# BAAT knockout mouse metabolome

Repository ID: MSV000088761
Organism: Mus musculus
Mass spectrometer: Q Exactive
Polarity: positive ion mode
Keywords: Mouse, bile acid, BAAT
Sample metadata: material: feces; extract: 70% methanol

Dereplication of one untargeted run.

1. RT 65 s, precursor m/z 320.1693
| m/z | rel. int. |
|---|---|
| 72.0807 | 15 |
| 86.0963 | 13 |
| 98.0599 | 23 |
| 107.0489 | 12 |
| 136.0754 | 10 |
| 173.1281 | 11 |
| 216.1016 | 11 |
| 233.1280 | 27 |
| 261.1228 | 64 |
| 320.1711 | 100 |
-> C15H22N5O3+; most likely C15H21N5O3 as [M+H]+. No structure assigned. Confidence 0.96.
Ranked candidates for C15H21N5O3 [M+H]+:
  N=C(N)NCCCC1NC(=O)C(Cc2ccc(O)cc2)NC1=O: 0.50
  something else: 0.50
Assigned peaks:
  72.0807 = C4H10N+
  86.0963 = C5H12N+
  98.0599 = C5H8NO+
  107.0489 = C7H7O+
  136.0754 = C8H10NO+
  173.1281 = C8H17N2O2+
  216.1016 = C13H14NO2+
  233.1280 = C13H17N2O2+
  261.1228 = C14H17N2O3+
  320.1711 = C15H22N5O3+ (precursor)

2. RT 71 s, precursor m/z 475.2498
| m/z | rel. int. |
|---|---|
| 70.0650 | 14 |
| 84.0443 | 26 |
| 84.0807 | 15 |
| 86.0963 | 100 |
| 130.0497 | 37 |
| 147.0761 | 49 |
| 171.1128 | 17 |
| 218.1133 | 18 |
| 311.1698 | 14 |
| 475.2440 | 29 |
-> C19H35N6O8+; most likely C19H34N6O8 as [M+H]+. No structure assigned. Likely class: Polypeptides. Confidence 0.99.
Assigned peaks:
  70.0650 = C4H8N+
  84.0443 = C4H6NO+
  84.0807 = C5H10N+
  86.0963 = C5H12N+
  130.0497 = C5H8NO3+
  147.0761 = C5H11N2O3+
  171.1128 = C8H15N2O2+
  218.1133 = C8H16N3O4+

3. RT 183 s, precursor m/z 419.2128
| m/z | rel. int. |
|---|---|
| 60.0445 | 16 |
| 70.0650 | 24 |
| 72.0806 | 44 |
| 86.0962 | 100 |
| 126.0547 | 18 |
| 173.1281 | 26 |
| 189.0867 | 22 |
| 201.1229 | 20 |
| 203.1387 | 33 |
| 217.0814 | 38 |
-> C17H31N4O8+; most likely C17H30N4O8 as [M+H]+. No structure assigned. Confidence 0.96.
Assigned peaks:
  60.0445 = C2H6NO+
  70.0650 = C4H8N+
  72.0806 = C4H10N+
  86.0962 = C5H12N+
  126.0547 = C6H8NO2+
  173.1281 = C8H17N2O2+
  189.0867 = C7H13N2O4+
  201.1229 = C9H17N2O3+
  203.1387 = C9H19N2O3+
  217.0814 = C8H13N2O5+
